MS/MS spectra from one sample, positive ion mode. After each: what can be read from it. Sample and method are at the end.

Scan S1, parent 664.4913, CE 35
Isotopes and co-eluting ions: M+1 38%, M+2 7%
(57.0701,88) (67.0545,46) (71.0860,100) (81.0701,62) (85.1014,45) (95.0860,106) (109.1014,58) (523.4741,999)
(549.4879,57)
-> phosphatidylethanolamine; PE 30:0; C35H70NO8P; [M+H]+. Only the total of carbons and double bonds is known. Eluted at 175 s.
Annotated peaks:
- 523.4741: C33H63O4+
- 109.1014: C8H13+
- 95.0860: C7H11+
- 85.1014: C6H13+
- 81.0701: C6H9+
- 71.0860: C5H11+
- 67.0545: C5H7+
- 57.0701: C4H9+

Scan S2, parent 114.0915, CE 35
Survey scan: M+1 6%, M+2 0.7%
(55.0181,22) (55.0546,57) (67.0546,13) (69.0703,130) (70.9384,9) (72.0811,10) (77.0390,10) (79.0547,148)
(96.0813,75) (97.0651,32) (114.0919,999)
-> Composition C6H12NO+; not identified further. (p = 1.00). Eluted at 176 s.
Annotated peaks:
- 114.0919: C6H12NO+ (precursor)
- 97.0651: C6H9O+ loss of NH3
- 96.0813: C6H10N+ loss of H2O
- 79.0547: C6H7+ loss of H2O + NH3
- 72.0811: C4H10N+ loss of C2H2O
- 69.0703: C5H9+ loss of CH3NO
- 67.0546: C5H7+ loss of CH5NO
- 55.0546: C4H7+ loss of C2H5NO
- 55.0181: C3H3O+ loss of C3H9N

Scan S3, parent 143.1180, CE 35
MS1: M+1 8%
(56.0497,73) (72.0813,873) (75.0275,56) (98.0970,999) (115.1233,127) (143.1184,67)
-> Composition C7H15N2O+; not identified further. Likely class: Carboxylic acids and derivatives. (p = 1.00). Eluted at 177 s.
Annotated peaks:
- 143.1184: C7H15N2O+ (precursor)
- 115.1233: C6H15N2+ loss of CO
- 98.0970: C6H12N+ loss of CH3NO
- 72.0813: C4H10N+ loss of C3H5NO
- 56.0497: C3H6N+ loss of C4H9NO

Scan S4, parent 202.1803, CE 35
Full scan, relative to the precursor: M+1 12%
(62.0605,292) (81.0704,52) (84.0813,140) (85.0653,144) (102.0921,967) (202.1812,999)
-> [M+H]+, C11H23NO2, CC1(C)CC(O)CC(C)(C)N1CCO, 4-Hydroxy-1-(2-hydroxyethyl)-2,2,6,6-tetramethylpiperidine [level 2]. Eluted at 178 s.
Annotated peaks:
- 202.1812: C11H24NO2+ (precursor)
- 102.0921: C5H12NO+
- 85.0653: C5H9O+
- 84.0813: C5H10N+ tetrahydropyridinium (piperidine type)
- 81.0704: C6H9+
- 62.0605: C2H8NO+

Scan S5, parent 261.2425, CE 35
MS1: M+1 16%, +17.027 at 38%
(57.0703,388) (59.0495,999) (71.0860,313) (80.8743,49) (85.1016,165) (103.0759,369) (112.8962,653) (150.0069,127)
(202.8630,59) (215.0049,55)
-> C15H33O3+; most likely C15H32O3 as [M+H]+. No structure assigned. Likely class: Organooxygen compounds. (p = 0.96). Eluted at 178 s.
Structure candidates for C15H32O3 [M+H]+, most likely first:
- 1-[2-(2-methoxyethoxy)ethoxy]decane, CCCCCCCCCCOCCOCCOC, p=0.45
- none of these, p=0.55
Annotated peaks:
- 103.0759: C5H11O2+
- 85.1016: C6H13+
- 71.0860: C5H11+
- 59.0495: C3H7O+
- 57.0703: C4H9+

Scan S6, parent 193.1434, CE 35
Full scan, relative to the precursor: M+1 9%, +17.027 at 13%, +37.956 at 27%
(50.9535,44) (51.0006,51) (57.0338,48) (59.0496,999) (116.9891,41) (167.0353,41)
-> Composition C9H21O4+; not identified further. (p = 0.95). Eluted at 179 s.
Structure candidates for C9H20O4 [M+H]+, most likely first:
- 2-[2-(2-hydroxypropoxy)propoxy]propan-1-ol, CC(O)COC(C)COC(C)CO, p=0.26
- 3-[3-(3-hydroxypropoxy)propoxy]propan-1-ol, OCCCOCCCOCCCO, p=0.11
- CC(CO)OCCCOCCCO (in silico), p=0.04
- none of these, p=0.59
Annotated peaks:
- 59.0496: C3H7O+
- 57.0338: C3H5O+

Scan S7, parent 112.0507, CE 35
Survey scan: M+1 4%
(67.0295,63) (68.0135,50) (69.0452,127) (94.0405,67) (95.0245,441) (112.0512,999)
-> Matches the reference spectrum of Cytosine. Formula C4H5N3O, ion [M+H]+, structure N=c1ccnc(O)[nH]1. Eluted at 179 s.
Annotated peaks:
- 112.0512: C4H6N3O+ (precursor)
- 95.0245: C4H3N2O+ loss of NH3
- 94.0405: C4H4N3+ loss of H2O
- 69.0452: C3H5N2+ loss of HNCO
- 68.0135: C3H2NO+ loss of CH4N2
- 67.0295: C3H3N2+ loss of CH3NO

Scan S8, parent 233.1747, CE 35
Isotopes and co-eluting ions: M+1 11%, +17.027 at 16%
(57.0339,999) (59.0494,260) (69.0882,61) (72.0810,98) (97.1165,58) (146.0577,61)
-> Composition C12H25O4+; not identified further. (p = 0.90). Eluted at 180 s.
Structure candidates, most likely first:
- Tetrapropylene glycol, CC(O)COC(C)COC(C)COC(C)CO as [M+H-H2O]+, p=0.04
- CC(O)COC(C)COCC(C)OCC(C)O as [M+H-H2O]+, p=0.03
- CC=COCC(C)OCC(C)OCC(C)O as [M+H]+, p=0.03
- none of these, p=0.90
Annotated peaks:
- 59.0494: C3H7O+
- 57.0339: C3H5O+

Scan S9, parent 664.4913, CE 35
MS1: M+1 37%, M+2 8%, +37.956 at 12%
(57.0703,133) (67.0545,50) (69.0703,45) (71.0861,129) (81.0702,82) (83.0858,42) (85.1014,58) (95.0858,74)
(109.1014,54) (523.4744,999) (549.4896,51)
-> Level 3: PE 30:0 | C35H70NO8P | [M+H]+. Eluted at 180 s.
Annotated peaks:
- 523.4744: C33H63O4+
- 109.1014: C8H13+
- 95.0858: C7H11+
- 85.1014: C6H13+
- 83.0858: C6H11+
- 81.0702: C6H9+
- 71.0861: C5H11+
- 69.0703: C5H9+
- 67.0545: C5H7+
- 57.0703: C4H9+

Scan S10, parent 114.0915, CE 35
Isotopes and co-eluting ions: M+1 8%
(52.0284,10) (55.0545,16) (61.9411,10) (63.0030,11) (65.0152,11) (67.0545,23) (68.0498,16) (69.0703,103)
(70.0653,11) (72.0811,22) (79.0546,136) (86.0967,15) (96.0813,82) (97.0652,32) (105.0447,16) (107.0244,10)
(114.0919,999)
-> Composition C6H12NO+; not identified further. (p = 1.00). Eluted at 181 s.
Annotated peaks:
- 114.0919: C6H12NO+ (precursor)
- 97.0652: C6H9O+ loss of NH3
- 96.0813: C6H10N+ loss of H2O
- 86.0967: C5H12N+ loss of CO
- 79.0546: C6H7+ loss of H2O + NH3
- 72.0811: C4H10N+ loss of C2H2O
- 70.0653: C4H8N+ loss of C2H4O
- 69.0703: C5H9+ loss of CH3NO
- 68.0498: C4H6N+ loss of C2H6O
- 67.0545: C5H7+ loss of CH5NO
- 55.0545: C4H7+ loss of C2H5NO

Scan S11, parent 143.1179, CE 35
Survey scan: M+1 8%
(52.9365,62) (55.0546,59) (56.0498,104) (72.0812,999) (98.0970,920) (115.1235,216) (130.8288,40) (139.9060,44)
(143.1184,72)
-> Composition C7H15N2O+; not identified further. Likely class: Carboxylic acids and derivatives. (p = 1.00). Eluted at 182 s.
Annotated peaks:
- 143.1184: C7H15N2O+ (precursor)
- 115.1235: C6H15N2+ loss of CO
- 98.0970: C6H12N+ loss of CH3NO
- 72.0812: C4H10N+ loss of C3H5NO
- 56.0498: C3H6N+ loss of C4H9NO
- 55.0546: C4H7+ loss of C3H8N2O

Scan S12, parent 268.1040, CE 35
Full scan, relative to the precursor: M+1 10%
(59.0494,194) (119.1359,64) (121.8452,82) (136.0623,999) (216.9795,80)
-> Composition C10H14N5O4+; not identified further. (p = 0.95). Eluted at 182 s.
Structure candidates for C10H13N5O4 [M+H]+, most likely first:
- Adenosine, Nc1ncnc2c1ncn2C1OC(CO)C(O)C1O, p=0.34
- 2-(hydroxymethyl)-5-(2-imino-1H-purin-9-yl)oxolane-3,4-diol, N=c1nc2c(c[nH]1)ncn2C1OC(CO)C(O)C1O, p=0.05
- none of these, p=0.61
Annotated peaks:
- 136.0623: C5H6N5+
- 59.0494: C3H7O+

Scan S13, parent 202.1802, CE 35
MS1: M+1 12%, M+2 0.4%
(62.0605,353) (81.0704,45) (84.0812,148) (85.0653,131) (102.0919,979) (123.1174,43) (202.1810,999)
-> Putatively 4-Hydroxy-1-(2-hydroxyethyl)-2,2,6,6-tetramethylpiperidine (C11H23NO2, [M+H]+): CC1(C)CC(O)CC(C)(C)N1CCO. Eluted at 183 s.
Annotated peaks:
- 202.1810: C11H24NO2+ (precursor)
- 123.1174: C9H15+ loss of C2H9NO2
- 102.0919: C5H12NO+
- 85.0653: C5H9O+
- 84.0812: C5H10N+ tetrahydropyridinium (piperidine type)
- 81.0704: C6H9+
- 62.0605: C2H8NO+

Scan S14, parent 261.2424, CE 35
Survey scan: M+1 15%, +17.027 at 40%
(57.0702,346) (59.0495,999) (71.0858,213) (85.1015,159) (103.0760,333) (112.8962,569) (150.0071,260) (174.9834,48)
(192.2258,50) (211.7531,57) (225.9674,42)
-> C15H33O3+; most likely C15H32O3 as [M+H]+. No structure assigned. Likely class: Organooxygen compounds. (p = 0.96). Eluted at 183 s.
Structure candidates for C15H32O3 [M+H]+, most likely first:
- 1-[2-(2-methoxyethoxy)ethoxy]decane, CCCCCCCCCCOCCOCCOC, p=0.45
- none of these, p=0.55
Annotated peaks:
- 103.0760: C5H11O2+
- 85.1015: C6H13+
- 71.0858: C5H11+
- 59.0495: C3H7O+
- 57.0702: C4H9+

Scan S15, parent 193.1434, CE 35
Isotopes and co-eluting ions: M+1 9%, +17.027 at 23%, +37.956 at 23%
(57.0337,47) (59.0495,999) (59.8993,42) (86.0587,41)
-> Composition C9H21O4+; not identified further. (p = 0.95). Eluted at 184 s.
Structure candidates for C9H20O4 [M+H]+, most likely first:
- 2-[2-(2-hydroxypropoxy)propoxy]propan-1-ol, CC(O)COC(C)COC(C)CO, p=0.26
- CC(CO)OCCCOCCCO (in silico), p=0.04
- CCOCCC(OCC)OCCO (in silico), p=0.03
- none of these, p=0.67
Annotated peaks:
- 59.0495: C3H7O+
- 57.0337: C3H5O+

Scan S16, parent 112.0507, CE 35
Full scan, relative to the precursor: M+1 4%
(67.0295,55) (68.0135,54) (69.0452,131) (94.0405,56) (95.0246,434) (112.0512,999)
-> [M+H]+ of Cytosine (C4H5N3O); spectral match. N=c1ccnc(O)[nH]1. Compound class: Organoheterocyclic compounds / Diazines. Eluted at 185 s.
Annotated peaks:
- 112.0512: C4H6N3O+ (precursor)
- 95.0246: C4H3N2O+ loss of NH3
- 94.0405: C4H4N3+ loss of H2O
- 69.0452: C3H5N2+ loss of HNCO
- 68.0135: C3H2NO+ loss of CH4N2
- 67.0295: C3H3N2+ loss of CH3NO

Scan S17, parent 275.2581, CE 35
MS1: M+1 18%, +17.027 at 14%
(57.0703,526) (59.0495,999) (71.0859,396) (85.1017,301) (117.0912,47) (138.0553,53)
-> C16H35O3+; most likely C16H34O3 as [M+H]+. No structure assigned. (p = 0.98). Eluted at 185 s.
Structure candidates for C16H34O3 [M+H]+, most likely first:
- 1-(1-decoxypropan-2-yloxy)propan-2-ol, CCCCCCCCCCOCC(C)OCC(C)O, p=0.11
- CC(C)CCCC(C)CCOCC(C)OCC(C)O (in silico), p=0.08
- none of these, p=0.81
Annotated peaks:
- 117.0912: C6H13O2+
- 85.1017: C6H13+
- 71.0859: C5H11+
- 59.0495: C3H7O+
- 57.0703: C4H9+

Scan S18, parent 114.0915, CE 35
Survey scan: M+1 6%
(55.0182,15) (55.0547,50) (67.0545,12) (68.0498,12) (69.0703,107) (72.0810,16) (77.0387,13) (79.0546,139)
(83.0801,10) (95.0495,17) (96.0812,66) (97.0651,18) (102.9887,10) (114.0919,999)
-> Composition C6H12NO+; not identified further. (p = 1.00). Eluted at 185 s.
Annotated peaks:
- 114.0919: C6H12NO+ (precursor)
- 97.0651: C6H9O+ loss of NH3
- 96.0812: C6H10N+ loss of H2O
- 79.0546: C6H7+ loss of H2O + NH3
- 72.0810: C4H10N+ loss of C2H2O
- 69.0703: C5H9+ loss of CH3NO
- 68.0498: C4H6N+ loss of C2H6O
- 67.0545: C5H7+ loss of CH5NO
- 55.0547: C4H7+ loss of C2H5NO
- 55.0182: C3H3O+ loss of C3H9N

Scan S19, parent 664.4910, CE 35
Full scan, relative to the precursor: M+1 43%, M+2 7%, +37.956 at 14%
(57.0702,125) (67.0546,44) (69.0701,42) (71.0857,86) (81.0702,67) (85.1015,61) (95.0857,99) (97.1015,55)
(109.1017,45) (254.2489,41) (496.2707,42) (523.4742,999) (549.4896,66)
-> PE 30:0, C35H70NO8P, [M+H]+; phosphatidylethanolamine by its class-specific fragments. Sum composition; the individual chains are not resolved. Eluted at 186 s.
Annotated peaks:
- 523.4742: C33H63O4+
- 254.2489: C16H32NO+
- 109.1017: C8H13+
- 97.1015: C7H13+
- 95.0857: C7H11+
- 85.1015: C6H13+
- 81.0702: C6H9+
- 71.0857: C5H11+
- 69.0701: C5H9+
- 67.0546: C5H7+
- 57.0702: C4H9+

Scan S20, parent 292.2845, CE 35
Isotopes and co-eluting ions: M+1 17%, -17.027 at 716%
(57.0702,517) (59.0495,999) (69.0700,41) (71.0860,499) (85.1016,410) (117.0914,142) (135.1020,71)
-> C16H38NO3+; most likely C16H34O3 as [M+NH4]+. No structure assigned. (p = 0.95). Eluted at 186 s.
Annotated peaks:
- 135.1020: C6H15O3+
- 117.0914: C6H13O2+
- 85.1016: C6H13+
- 71.0860: C5H11+
- 69.0700: C5H9+
- 59.0495: C3H7O+
- 57.0702: C4H9+

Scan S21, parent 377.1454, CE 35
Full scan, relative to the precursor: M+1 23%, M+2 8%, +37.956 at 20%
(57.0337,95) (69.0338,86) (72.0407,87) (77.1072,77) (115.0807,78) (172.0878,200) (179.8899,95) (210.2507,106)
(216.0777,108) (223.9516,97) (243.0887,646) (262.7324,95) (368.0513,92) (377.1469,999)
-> [M+H]+ of C17H20N4O6: Riboflavin, Cc1cc2nc3c(=O)[nH]c(=O)nc-3n(CC(O)C(O)C(O)CO)c2cc1C, or an isomer much like it. (p = 1.00). Eluted at 188 s.
Structure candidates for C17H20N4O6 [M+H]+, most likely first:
- Riboflavin, Cc1cc2nc3c(=O)[nH]c(=O)nc-3n(CC(O)C(O)C(O)CO)c2cc1C, p=0.43
- Cc1ccc2c(nc3c(=O)[nH]c(=O)nc-3n2CC(O)C(O)C(O)CO)c1C, p=0.06
- none of these, p=0.51
Annotated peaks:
- 377.1469: C17H21N4O6+ (precursor)
- 243.0887: C12H11N4O2+
- 216.0777: C11H10N3O2+
- 172.0878: C10H10N3+
- 69.0338: C4H5O+
- 57.0337: C3H5O+

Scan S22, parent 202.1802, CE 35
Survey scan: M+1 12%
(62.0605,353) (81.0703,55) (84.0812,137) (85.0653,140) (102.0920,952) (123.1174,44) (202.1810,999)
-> Neutral formula C11H23NO2 ([M+H]+); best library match 4-Hydroxy-1-(2-hydroxyethyl)-2,2,6,6-tetramethylpiperidine, SMILES CC1(C)CC(O)CC(C)(C)N1CCO. Eluted at 188 s.
Annotated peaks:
- 202.1810: C11H24NO2+ (precursor)
- 123.1174: C9H15+ loss of C2H9NO2
- 102.0920: C5H12NO+
- 85.0653: C5H9O+
- 84.0812: C5H10N+ tetrahydropyridinium (piperidine type)
- 81.0703: C6H9+
- 62.0605: C2H8NO+

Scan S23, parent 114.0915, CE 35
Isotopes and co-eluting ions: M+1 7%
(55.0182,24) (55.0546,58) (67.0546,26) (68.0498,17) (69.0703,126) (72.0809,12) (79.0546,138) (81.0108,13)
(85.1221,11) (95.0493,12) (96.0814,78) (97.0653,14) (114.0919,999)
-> Composition C6H12NO+; not identified further. (p = 1.00). Eluted at 190 s.
Annotated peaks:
- 114.0919: C6H12NO+ (precursor)
- 97.0653: C6H9O+ loss of NH3
- 96.0814: C6H10N+ loss of H2O
- 79.0546: C6H7+ loss of H2O + NH3
- 72.0809: C4H10N+ loss of C2H2O
- 69.0703: C5H9+ loss of CH3NO
- 68.0498: C4H6N+ loss of C2H6O
- 67.0546: C5H7+ loss of CH5NO
- 55.0546: C4H7+ loss of C2H5NO
- 55.0182: C3H3O+ loss of C3H9N

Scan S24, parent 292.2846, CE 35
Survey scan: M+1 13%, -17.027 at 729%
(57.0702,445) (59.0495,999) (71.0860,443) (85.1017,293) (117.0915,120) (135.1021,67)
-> C16H38NO3+; most likely C16H34O3 as [M+NH4]+. No structure assigned. (p = 0.95). Eluted at 191 s.
Annotated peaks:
- 135.1021: C6H15O3+
- 117.0915: C6H13O2+
- 85.1017: C6H13+
- 71.0860: C5H11+
- 59.0495: C3H7O+
- 57.0702: C4H9+

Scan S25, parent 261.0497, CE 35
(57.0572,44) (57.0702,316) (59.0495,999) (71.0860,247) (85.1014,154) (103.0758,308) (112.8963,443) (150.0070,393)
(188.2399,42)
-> Composition C8H10KN6O2+; not identified further. Another ion of the same compound would help confirm this. (p = 0.96). Eluted at 191 s.
Annotated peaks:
- 150.0070: C4H5KN3O+
- 59.0495: C3H7O+
- 57.0702: C4H9+

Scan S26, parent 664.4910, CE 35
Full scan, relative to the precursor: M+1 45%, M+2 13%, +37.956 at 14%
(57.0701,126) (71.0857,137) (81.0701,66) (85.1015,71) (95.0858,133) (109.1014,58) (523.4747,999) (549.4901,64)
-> Lipid: PE 30:0 (C35H70NO8P, [M+H]+). Eluted at 191 s.
Annotated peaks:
- 523.4747: C33H63O4+
- 109.1014: C8H13+
- 95.0858: C7H11+
- 85.1015: C6H13+
- 81.0701: C6H9+
- 71.0857: C5H11+
- 57.0701: C4H9+

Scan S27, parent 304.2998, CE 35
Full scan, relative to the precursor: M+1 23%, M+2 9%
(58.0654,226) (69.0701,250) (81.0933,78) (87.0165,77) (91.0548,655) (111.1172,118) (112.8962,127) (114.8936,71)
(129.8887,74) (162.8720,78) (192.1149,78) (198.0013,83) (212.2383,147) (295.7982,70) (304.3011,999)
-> Composition C21H38N+; not identified further. (p = 0.99). Eluted at 191 s.
Annotated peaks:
- 304.3011: C21H38N+ (precursor)
- 212.2383: C14H30N+ loss of C7H8
- 111.1172: C8H15+
- 91.0548: C7H7+
- 69.0701: C5H9+
- 58.0654: C3H8N+

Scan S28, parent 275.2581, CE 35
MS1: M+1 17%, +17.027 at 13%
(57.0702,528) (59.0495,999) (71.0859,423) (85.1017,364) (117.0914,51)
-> C16H35O3+; most likely C16H34O3 as [M+H]+. No structure assigned. (p = 0.99). Eluted at 192 s.
Structure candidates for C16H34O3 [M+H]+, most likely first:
- 1-(1-decoxypropan-2-yloxy)propan-2-ol, CCCCCCCCCCOCC(C)OCC(C)O, p=0.11
- CC(C)CCCC(C)CCOCC(C)OCC(C)O (in silico), p=0.08
- none of these, p=0.81
Annotated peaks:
- 117.0914: C6H13O2+
- 85.1017: C6H13+
- 71.0859: C5H11+
- 59.0495: C3H7O+
- 57.0702: C4H9+

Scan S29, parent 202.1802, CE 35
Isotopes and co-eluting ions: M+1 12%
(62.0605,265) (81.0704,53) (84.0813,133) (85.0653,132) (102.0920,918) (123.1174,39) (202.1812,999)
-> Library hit: 4-Hydroxy-1-(2-hydroxyethyl)-2,2,6,6-tetramethylpiperidine; C11H23NO2; [M+H]+; CC1(C)CC(O)CC(C)(C)N1CCO. Eluted at 193 s.
Annotated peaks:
- 202.1812: C11H24NO2+ (precursor)
- 123.1174: C9H15+ loss of C2H9NO2
- 102.0920: C5H12NO+
- 85.0653: C5H9O+
- 84.0813: C5H10N+ tetrahydropyridinium (piperidine type)
- 81.0704: C6H9+
- 62.0605: C2H8NO+

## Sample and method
Species: Vibrio cholerae
Mass spectrometer: Thermo Fusion Orbitrap
Strain: N16961 background
Method: hilic pos
Material: bacterial cells
Sample: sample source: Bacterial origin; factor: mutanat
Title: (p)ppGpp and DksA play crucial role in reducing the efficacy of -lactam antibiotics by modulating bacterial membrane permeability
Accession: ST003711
